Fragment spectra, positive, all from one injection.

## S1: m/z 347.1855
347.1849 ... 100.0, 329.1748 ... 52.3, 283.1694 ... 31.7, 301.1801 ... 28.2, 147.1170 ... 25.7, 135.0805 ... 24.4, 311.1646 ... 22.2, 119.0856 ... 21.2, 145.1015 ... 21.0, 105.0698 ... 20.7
Ion formula C20H27O5+; adduct and structure open. Estimated probability 1.00. It comes off at 8.2 min.
Peaks: 105.0698 C8H9+ | 119.0856 C9H11+ | 135.0805 C9H11O+ | 145.1015 C11H13+ | 147.1170 C11H15+ | 283.1694 C19H23O2+ (loss of CH2O2 + H2O) | 301.1801 C19H25O3+ (loss of CH2O2) | 311.1646 C20H23O3+ (loss of 2 H2O) | 329.1748 C20H25O4+ (loss of H2O) | 347.1849 precursor

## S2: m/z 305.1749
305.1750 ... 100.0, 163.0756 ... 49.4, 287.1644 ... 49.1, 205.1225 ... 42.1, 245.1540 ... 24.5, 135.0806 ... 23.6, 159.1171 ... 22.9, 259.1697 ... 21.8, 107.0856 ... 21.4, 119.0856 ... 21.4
Ion formula C18H25O4+; adduct and structure open. Estimated probability 1.00. It comes off at 8.1 min.
Peaks: 107.0856 C8H11+ | 119.0856 C9H11+ | 135.0806 C9H11O+ | 159.1171 C12H15+ | 163.0756 C10H11O2+ | 205.1225 C13H17O2+ | 245.1540 C16H21O2+ (loss of C2H4O2) | 259.1697 C17H23O2+ (loss of CH2O2) | 287.1644 C18H23O3+ (loss of H2O) | 305.1750 precursor

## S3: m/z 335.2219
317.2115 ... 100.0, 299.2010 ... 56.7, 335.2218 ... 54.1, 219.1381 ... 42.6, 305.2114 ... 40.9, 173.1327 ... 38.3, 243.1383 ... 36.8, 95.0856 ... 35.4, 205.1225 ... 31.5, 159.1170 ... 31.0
Ion formula C20H31O4+; adduct and structure open. Estimated probability 1.00. It comes off at 8.1 min.
Peaks: 95.0856 C7H11+ | 159.1170 C12H15+ | 173.1327 C13H17+ | 205.1225 C13H17O2+ | 219.1381 C14H19O2+ | 299.2010 C20H27O2+ (loss of 2 H2O) | 305.2114 C19H29O3+ (loss of CH2O) | 317.2115 C20H29O3+ (loss of H2O) | 335.2218 precursor

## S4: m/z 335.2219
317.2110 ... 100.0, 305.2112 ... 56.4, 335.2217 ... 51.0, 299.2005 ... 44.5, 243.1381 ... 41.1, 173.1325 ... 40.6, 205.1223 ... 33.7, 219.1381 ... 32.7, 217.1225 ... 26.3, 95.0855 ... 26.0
Ion C20H31O4+, likely [M+H]+ of C20H30O4; structure open. Estimated probability 0.83. It comes off at 8.2 min.
Peaks: 95.0855 C7H11+ | 173.1325 C13H17+ | 205.1223 C13H17O2+ | 217.1225 C14H17O2+ | 219.1381 C14H19O2+ | 299.2005 C20H27O2+ (loss of 2 H2O) | 305.2112 C19H29O3+ (loss of CH2O) | 317.2110 C20H29O3+ (loss of H2O) | 335.2217 precursor

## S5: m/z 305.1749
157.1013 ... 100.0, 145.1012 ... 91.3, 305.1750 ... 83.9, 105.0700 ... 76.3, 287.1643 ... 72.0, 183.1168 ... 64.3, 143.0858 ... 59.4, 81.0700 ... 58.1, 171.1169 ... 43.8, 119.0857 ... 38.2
Ion formula C18H25O4+; adduct and structure open. Estimated probability 1.00. It comes off at 8.2 min.
Peaks: 81.0700 C6H9+ | 105.0700 C8H9+ | 119.0857 C9H11+ | 143.0858 C11H11+ | 145.1012 C11H13+ | 157.1013 C12H13+ | 171.1169 C13H15+ | 183.1168 C14H15+ | 287.1643 C18H23O3+ (loss of H2O) | 305.1750 precursor

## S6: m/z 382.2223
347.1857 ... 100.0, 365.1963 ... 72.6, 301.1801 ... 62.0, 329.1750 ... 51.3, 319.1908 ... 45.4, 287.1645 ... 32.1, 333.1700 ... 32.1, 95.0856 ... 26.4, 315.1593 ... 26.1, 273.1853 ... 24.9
Ion C20H32NO6+, likely [M+NH4]+ of C20H28O6; structure open. Estimated probability 0.97. It comes off at 8.4 min.
Peaks: 95.0856 C7H11+ | 273.1853 C18H25O2+ | 287.1645 C18H23O3+ (loss of C2H9NO3) | 301.1801 C19H25O3+ (loss of CH7NO3) | 315.1593 C19H23O4+ (loss of CH9NO2) | 319.1908 C19H27O4+ (loss of CH5NO2) | 329.1750 C20H25O4+ (loss of 2 H2O + NH3) | 333.1700 C19H25O5+ (loss of CH7NO) | 347.1857 C20H27O5+ (loss of H2O + NH3) | 365.1963 C20H29O6+ (loss of NH3)

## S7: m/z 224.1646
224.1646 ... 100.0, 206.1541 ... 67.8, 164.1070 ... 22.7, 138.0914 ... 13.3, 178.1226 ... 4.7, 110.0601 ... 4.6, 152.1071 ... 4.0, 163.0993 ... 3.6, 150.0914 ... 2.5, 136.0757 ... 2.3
Ion C13H22NO2+, likely [M+H]+ of C13H21NO2; structure open. Estimated probability 0.84. It comes off at 8.3 min.
Peaks: 110.0601 C6H8NO+ | 138.0914 C8H12NO+ (loss of C5H10O) | 152.1071 C9H14NO+ (loss of C4H8O) | 164.1070 C10H14NO+ (loss of C3H8O) | 178.1226 C11H16NO+ (loss of C2H6O) | 206.1541 C13H20NO+ (loss of H2O) | 224.1646 precursor

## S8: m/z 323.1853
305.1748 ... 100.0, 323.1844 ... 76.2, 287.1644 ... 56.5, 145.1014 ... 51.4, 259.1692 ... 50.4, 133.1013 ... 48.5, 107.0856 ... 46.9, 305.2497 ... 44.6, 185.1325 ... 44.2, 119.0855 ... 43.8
Ion formula C18H27O5+; adduct and structure open. Estimated probability 1.00. It comes off at 8.0 min.
Peaks: 107.0856 C8H11+ | 119.0855 C9H11+ | 133.1013 C10H13+ | 145.1014 C11H13+ | 185.1325 C14H17+ | 259.1692 C17H23O2+ (loss of CH2O2 + H2O) | 287.1644 C18H23O3+ (loss of 2 H2O) | 305.1748 C18H25O4+ (loss of H2O) | 323.1844 precursor

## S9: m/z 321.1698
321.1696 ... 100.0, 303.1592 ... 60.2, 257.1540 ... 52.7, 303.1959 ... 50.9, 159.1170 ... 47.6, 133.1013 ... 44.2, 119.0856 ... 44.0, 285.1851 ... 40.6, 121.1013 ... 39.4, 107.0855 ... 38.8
Ion C18H25O5+, likely [M+H]+ of C18H24O5; structure open. Estimated probability 0.91. It comes off at 8.3 min.
Peaks: 107.0855 C8H11+ | 119.0856 C9H11+ | 121.1013 C9H13+ | 133.1013 C10H13+ | 159.1170 C12H15+ | 257.1540 C17H21O2+ (loss of CH2O2 + H2O) | 303.1592 C18H23O4+ (loss of H2O) | 321.1696 precursor

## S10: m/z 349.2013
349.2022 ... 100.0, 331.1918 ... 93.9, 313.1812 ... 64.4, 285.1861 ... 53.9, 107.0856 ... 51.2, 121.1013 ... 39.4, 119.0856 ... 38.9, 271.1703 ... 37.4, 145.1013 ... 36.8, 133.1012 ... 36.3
Ion C20H29O5+, likely [M+H]+ of C20H28O5; structure open. Estimated probability 0.90. It comes off at 8.4 min.
Peaks: 107.0856 C8H11+ | 119.0856 C9H11+ | 121.1013 C9H13+ | 133.1012 C10H13+ | 145.1013 C11H13+ | 271.1703 C18H23O2+ (loss of C2H6O3) | 285.1861 C19H25O2+ (loss of CH2O2 + H2O) | 313.1812 C20H25O3+ (loss of 2 H2O) | 331.1918 C20H27O4+ (loss of H2O) | 349.2022 precursor

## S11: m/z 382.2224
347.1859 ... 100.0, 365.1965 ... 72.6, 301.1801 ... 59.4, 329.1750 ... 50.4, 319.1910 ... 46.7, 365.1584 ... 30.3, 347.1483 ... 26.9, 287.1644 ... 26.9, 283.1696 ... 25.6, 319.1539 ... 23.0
Ion C20H32NO6+, likely [M+NH4]+ of C20H28O6; structure open. Estimated probability 0.98. It comes off at 8.1 min.
Peaks: 283.1696 C19H23O2+ (loss of CH9NO4) | 287.1644 C18H23O3+ (loss of C2H9NO3) | 301.1801 C19H25O3+ (loss of CH7NO3) | 319.1539 C18H23O5+ (loss of C2H9NO) | 319.1910 C19H27O4+ (loss of CH5NO2) | 329.1750 C20H25O4+ (loss of 2 H2O + NH3) | 347.1859 C20H27O5+ (loss of H2O + NH3) | 365.1965 C20H29O6+ (loss of NH3)

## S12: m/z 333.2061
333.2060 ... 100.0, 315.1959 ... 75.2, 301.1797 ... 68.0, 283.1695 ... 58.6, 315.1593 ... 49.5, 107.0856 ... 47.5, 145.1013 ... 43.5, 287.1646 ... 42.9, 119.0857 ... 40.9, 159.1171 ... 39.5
Ion formula C20H29O4+; adduct and structure open. Estimated probability 1.00. It comes off at 8.1 min.
Peaks: 107.0856 C8H11+ | 119.0857 C9H11+ | 145.1013 C11H13+ | 159.1171 C12H15+ | 283.1695 C19H23O2+ (loss of CH6O2) | 287.1646 C18H23O3+ (loss of C2H6O) | 301.1797 C19H25O3+ (loss of CH4O) | 315.1959 C20H27O3+ (loss of H2O) | 333.2060 precursor

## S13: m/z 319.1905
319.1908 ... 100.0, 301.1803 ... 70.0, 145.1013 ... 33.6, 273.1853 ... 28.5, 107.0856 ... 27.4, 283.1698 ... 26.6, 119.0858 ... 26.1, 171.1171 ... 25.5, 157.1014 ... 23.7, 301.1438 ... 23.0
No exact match. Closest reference: 3,8,12,16-tetramethyl-7,18-dioxatricyclo[13.3.0.06,8]octadeca-2,11,15-trien-17-one, CC1=CCCC2(C)OC2CCC(C)=CC2OC(=O)C(C)=C2CC1 ([M+H]+ 317.2111), shifted by +1.9793 (+O -CH2). Likely C19H26O4, observed as [M+H]+. The link is tentative. It comes off at 8.4 min.
Peaks: 107.0856 C8H11+ | 119.0858 C9H11+ | 145.1013 C11H13+ | 157.1014 C12H13+ | 171.1171 C13H15+ | 273.1853 C18H25O2+ (loss of CH2O2) | 283.1698 C19H23O2+ (loss of 2 H2O) | 301.1803 C19H25O3+ (loss of H2O) | 319.1908 precursor

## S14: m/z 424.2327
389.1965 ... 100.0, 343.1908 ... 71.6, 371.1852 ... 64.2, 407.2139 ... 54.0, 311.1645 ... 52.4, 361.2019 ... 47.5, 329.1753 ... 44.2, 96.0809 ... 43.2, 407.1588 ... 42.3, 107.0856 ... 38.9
Ion formula C22H34NO7+; adduct and structure open. Estimated probability 1.00. It comes off at 8.1 min.
Peaks: 107.0856 C8H11+ | 311.1645 C20H23O3+ | 329.1753 C20H25O4+ (loss of C2H9NO3) | 343.1908 C21H27O4+ (loss of CH7NO3) | 361.2019 C21H29O5+ (loss of CH5NO2) | 371.1852 C22H27O5+ (loss of 2 H2O + NH3) | 389.1965 C22H29O6+ (loss of H2O + NH3)

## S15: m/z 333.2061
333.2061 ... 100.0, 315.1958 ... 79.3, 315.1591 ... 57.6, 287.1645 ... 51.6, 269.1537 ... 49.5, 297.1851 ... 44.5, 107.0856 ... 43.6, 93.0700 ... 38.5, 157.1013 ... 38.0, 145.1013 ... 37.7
Ion formula C20H29O4+; adduct and structure open. Estimated probability 1.00. It comes off at 8.2 min.
Peaks: 93.0700 C7H9+ | 107.0856 C8H11+ | 145.1013 C11H13+ | 157.1013 C12H13+ | 269.1537 C18H21O2+ (loss of C2H8O2) | 287.1645 C18H23O3+ (loss of C2H6O) | 297.1851 C20H25O2+ (loss of 2 H2O) | 315.1958 C20H27O3+ (loss of H2O) | 333.2061 precursor

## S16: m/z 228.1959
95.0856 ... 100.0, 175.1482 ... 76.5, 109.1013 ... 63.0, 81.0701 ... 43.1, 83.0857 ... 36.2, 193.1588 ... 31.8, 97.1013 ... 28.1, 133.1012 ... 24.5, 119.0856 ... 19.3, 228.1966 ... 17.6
Ion formula C13H26NO2+; adduct and structure open. Class: Fatty Acyls. Estimated probability 1.00. It comes off at 8.4 min.
Peaks: 81.0701 C6H9+ | 83.0857 C6H11+ | 95.0856 C7H11+ | 97.1013 C7H13+ | 109.1013 C8H13+ | 119.0856 C9H11+ | 133.1012 C10H13+ (loss of C3H13NO2) | 175.1482 C13H19+ (loss of 2 H2O + NH3) | 193.1588 C13H21O+ (loss of H2O + NH3) | 228.1966 precursor

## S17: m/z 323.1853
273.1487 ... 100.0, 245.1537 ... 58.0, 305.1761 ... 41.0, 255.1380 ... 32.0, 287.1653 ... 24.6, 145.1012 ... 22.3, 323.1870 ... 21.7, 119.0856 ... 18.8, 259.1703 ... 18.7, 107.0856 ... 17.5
Ion formula C18H27O5+; adduct and structure open. Estimated probability 1.00. It comes off at 8.2 min.
Peaks: 107.0856 C8H11+ | 119.0856 C9H11+ | 145.1012 C11H13+ | 245.1537 C16H21O2+ (loss of C2H6O3) | 255.1380 C17H19O2+ (loss of CH8O3) | 259.1703 C17H23O2+ (loss of CH2O2 + H2O) | 273.1487 C17H21O3+ (loss of CH6O2) | 287.1653 C18H23O3+ (loss of 2 H2O) | 305.1761 C18H25O4+ (loss of H2O) | 323.1870 precursor

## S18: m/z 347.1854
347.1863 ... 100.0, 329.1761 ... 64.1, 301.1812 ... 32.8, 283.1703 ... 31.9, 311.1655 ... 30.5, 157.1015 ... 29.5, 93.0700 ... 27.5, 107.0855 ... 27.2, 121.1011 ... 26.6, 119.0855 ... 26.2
Ion formula C20H27O5+; adduct and structure open. Estimated probability 1.00. It comes off at 8.3 min.
Peaks: 93.0700 C7H9+ | 107.0855 C8H11+ | 119.0855 C9H11+ | 121.1011 C9H13+ | 157.1015 C12H13+ | 283.1703 C19H23O2+ (loss of CH2O2 + H2O) | 301.1812 C19H25O3+ (loss of CH2O2) | 311.1655 C20H23O3+ (loss of 2 H2O) | 329.1761 C20H25O4+ (loss of H2O) | 347.1863 precursor

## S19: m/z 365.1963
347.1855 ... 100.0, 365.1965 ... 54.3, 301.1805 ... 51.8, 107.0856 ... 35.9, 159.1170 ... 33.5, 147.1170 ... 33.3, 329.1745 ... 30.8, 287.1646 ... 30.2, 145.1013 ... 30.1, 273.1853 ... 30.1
Ion formula C20H29O6+; adduct and structure open. Estimated probability 1.00. It comes off at 8.2 min.
Peaks: 107.0856 C8H11+ | 145.1013 C11H13+ | 147.1170 C11H15+ | 159.1170 C12H15+ | 273.1853 C18H25O2+ (loss of C2H4O4) | 287.1646 C18H23O3+ (loss of C2H6O3) | 301.1805 C19H25O3+ (loss of CH2O2 + H2O) | 329.1745 C20H25O4+ (loss of 2 H2O) | 347.1855 C20H27O5+ (loss of H2O) | 365.1965 precursor

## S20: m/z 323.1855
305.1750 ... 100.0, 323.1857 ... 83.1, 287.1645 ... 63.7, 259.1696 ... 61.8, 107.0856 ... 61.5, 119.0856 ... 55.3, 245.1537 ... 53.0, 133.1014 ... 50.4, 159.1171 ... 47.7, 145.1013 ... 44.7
Ion formula C18H27O5+; adduct and structure open. Estimated probability 1.00. It comes off at 8.1 min.
Peaks: 107.0856 C8H11+ | 119.0856 C9H11+ | 133.1014 C10H13+ | 145.1013 C11H13+ | 159.1171 C12H15+ | 245.1537 C16H21O2+ (loss of C2H6O3) | 259.1696 C17H23O2+ (loss of CH2O2 + H2O) | 287.1645 C18H23O3+ (loss of 2 H2O) | 305.1750 C18H25O4+ (loss of H2O) | 323.1857 precursor

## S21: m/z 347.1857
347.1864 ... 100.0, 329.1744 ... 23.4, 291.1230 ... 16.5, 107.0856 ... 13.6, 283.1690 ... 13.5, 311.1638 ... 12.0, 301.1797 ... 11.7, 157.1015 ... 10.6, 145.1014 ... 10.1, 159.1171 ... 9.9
Ion formula C20H27O5+; adduct and structure open. Estimated probability 1.00. It comes off at 8.1 min.
Peaks: 107.0856 C8H11+ | 145.1014 C11H13+ | 157.1015 C12H13+ | 159.1171 C12H15+ | 283.1690 C19H23O2+ (loss of CH2O2 + H2O) | 291.1230 C16H19O5+ (loss of C4H8) | 301.1797 C19H25O3+ (loss of CH2O2) | 311.1638 C20H23O3+ (loss of 2 H2O) | 329.1744 C20H25O4+ (loss of H2O) | 347.1864 precursor

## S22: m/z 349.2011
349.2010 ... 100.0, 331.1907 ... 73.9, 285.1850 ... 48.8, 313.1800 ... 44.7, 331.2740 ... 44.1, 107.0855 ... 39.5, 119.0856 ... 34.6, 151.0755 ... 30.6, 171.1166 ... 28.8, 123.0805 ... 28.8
Ion C20H29O5+, likely [M+H]+ of C20H28O5; structure open. Estimated probability 0.79. It comes off at 8.3 min.
Peaks: 107.0855 C8H11+ | 119.0856 C9H11+ | 123.0805 C8H11O+ | 151.0755 C9H11O2+ | 171.1166 C13H15+ | 285.1850 C19H25O2+ (loss of CH2O2 + H2O) | 313.1800 C20H25O3+ (loss of 2 H2O) | 331.1907 C20H27O4+ (loss of H2O) | 349.2010 precursor

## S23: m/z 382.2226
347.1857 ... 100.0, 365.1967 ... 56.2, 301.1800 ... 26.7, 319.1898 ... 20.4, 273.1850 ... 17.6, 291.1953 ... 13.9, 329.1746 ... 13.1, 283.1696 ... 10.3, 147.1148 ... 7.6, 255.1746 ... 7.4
Ion C20H32NO6+, likely [M+NH4]+ of C20H28O6; structure open. Estimated probability 1.00. It comes off at 8.2 min.
Peaks: 255.1746 C18H23O+ | 273.1850 C18H25O2+ | 283.1696 C19H23O2+ (loss of CH9NO4) | 291.1953 C18H27O3+ (loss of C2H5NO3) | 301.1800 C19H25O3+ (loss of CH7NO3) | 319.1898 C19H27O4+ (loss of CH5NO2) | 329.1746 C20H25O4+ (loss of 2 H2O + NH3) | 347.1857 C20H27O5+ (loss of H2O + NH3) | 365.1967 C20H29O6+ (loss of NH3)

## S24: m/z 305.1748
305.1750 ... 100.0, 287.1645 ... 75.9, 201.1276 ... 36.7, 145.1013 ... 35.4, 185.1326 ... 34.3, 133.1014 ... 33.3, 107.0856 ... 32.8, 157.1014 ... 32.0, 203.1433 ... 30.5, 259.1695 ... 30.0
Ion formula C18H25O4+; adduct and structure open. Estimated probability 1.00. It comes off at 8.3 min.
Peaks: 107.0856 C8H11+ | 133.1014 C10H13+ | 145.1013 C11H13+ | 157.1014 C12H13+ | 185.1326 C14H17+ | 201.1276 C14H17O+ | 203.1433 C14H19O+ | 259.1695 C17H23O2+ (loss of CH2O2) | 287.1645 C18H23O3+ (loss of H2O) | 305.1750 precursor

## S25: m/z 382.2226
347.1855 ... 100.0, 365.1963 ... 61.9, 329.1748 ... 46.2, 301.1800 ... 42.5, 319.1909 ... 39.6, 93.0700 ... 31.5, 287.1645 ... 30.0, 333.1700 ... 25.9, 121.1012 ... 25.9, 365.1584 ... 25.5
Ion C20H32NO6+, likely [M+NH4]+ of C20H28O6; structure open. Estimated probability 0.97. It comes off at 8.3 min.
Peaks: 93.0700 C7H9+ | 121.1012 C9H13+ | 287.1645 C18H23O3+ (loss of C2H9NO3) | 301.1800 C19H25O3+ (loss of CH7NO3) | 319.1909 C19H27O4+ (loss of CH5NO2) | 329.1748 C20H25O4+ (loss of 2 H2O + NH3) | 333.1700 C19H25O5+ (loss of CH7NO) | 347.1855 C20H27O5+ (loss of H2O + NH3) | 365.1963 C20H29O6+ (loss of NH3)

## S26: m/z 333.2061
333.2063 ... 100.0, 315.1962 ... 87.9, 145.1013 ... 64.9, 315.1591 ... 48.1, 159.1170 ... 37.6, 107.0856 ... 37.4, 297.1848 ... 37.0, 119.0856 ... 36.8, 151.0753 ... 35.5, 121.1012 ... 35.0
Ion formula C20H29O4+; adduct and structure open. Estimated probability 1.00. It comes off at 8.3 min.
Peaks: 107.0856 C8H11+ | 119.0856 C9H11+ | 121.1012 C9H13+ | 145.1013 C11H13+ | 151.0753 C9H11O2+ | 159.1170 C12H15+ | 297.1848 C20H25O2+ (loss of 2 H2O) | 315.1962 C20H27O3+ (loss of H2O) | 333.2063 precursor

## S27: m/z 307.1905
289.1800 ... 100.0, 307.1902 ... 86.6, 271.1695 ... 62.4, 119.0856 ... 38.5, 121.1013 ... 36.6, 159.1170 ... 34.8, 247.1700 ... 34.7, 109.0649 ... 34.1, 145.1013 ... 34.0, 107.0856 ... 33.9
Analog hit: parthenolide | C=C1C(=O)OC2C1CCC(C)=CCCC1(C)OC21 | [M+H]+ | delta +58.0419 | +C3H6O. Likely C18H26O4, observed as [M+H]+. The formula is firmer than the structure. It comes off at 8.4 min.
Peaks: 107.0856 C8H11+ | 109.0649 C7H9O+ | 119.0856 C9H11+ | 121.1013 C9H13+ | 145.1013 C11H13+ | 159.1170 C12H15+ | 247.1700 C16H23O2+ (loss of C2H4O2) | 271.1695 C18H23O2+ (loss of 2 H2O) | 289.1800 C18H25O3+ (loss of H2O) | 307.1902 precursor

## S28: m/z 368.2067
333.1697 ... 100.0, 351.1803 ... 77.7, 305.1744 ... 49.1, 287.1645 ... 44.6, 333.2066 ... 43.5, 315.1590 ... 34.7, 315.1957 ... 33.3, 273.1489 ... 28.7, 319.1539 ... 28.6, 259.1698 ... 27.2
Ion C19H30NO6+, likely [M+NH4]+ of C19H26O6; structure open. Estimated probability 0.96. It comes off at 8.0 min.
Peaks: 259.1698 C17H23O2+ | 273.1489 C17H21O3+ (loss of C2H9NO3) | 287.1645 C18H23O3+ (loss of CH7NO3) | 305.1744 C18H25O4+ (loss of CH5NO2) | 315.1590 C19H23O4+ (loss of 2 H2O + NH3) | 319.1539 C18H23O5+ (loss of CH7NO) | 333.1697 C19H25O5+ (loss of H2O + NH3) | 351.1803 C19H27O6+ (loss of NH3)

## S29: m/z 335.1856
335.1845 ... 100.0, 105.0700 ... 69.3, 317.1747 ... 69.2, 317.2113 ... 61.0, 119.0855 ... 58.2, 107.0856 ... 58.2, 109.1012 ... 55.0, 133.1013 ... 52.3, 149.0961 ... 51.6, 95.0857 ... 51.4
Ion formula C19H27O5+; adduct and structure open. Estimated probability 1.00. It comes off at 8.4 min.
Peaks: 95.0857 C7H11+ | 105.0700 C8H9+ | 107.0856 C8H11+ | 109.1012 C8H13+ | 119.0855 C9H11+ | 133.1013 C10H13+ | 149.0961 C10H13O+ | 317.1747 C19H25O4+ (loss of H2O) | 335.1845 precursor

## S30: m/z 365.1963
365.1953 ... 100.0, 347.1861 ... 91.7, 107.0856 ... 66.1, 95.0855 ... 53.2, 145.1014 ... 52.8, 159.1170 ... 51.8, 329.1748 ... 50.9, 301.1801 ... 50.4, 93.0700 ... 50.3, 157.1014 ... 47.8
Ion formula C20H29O6+; adduct and structure open. Estimated probability 1.00. It comes off at 8.3 min.
Peaks: 93.0700 C7H9+ | 95.0855 C7H11+ | 107.0856 C8H11+ | 145.1014 C11H13+ | 157.1014 C12H13+ | 159.1170 C12H15+ | 301.1801 C19H25O3+ (loss of CH2O2 + H2O) | 329.1748 C20H25O4+ (loss of 2 H2O) | 347.1861 C20H27O5+ (loss of H2O) | 365.1953 precursor

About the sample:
Source given for the study: environmental samples
Acquired on: Q Exactive
Preparation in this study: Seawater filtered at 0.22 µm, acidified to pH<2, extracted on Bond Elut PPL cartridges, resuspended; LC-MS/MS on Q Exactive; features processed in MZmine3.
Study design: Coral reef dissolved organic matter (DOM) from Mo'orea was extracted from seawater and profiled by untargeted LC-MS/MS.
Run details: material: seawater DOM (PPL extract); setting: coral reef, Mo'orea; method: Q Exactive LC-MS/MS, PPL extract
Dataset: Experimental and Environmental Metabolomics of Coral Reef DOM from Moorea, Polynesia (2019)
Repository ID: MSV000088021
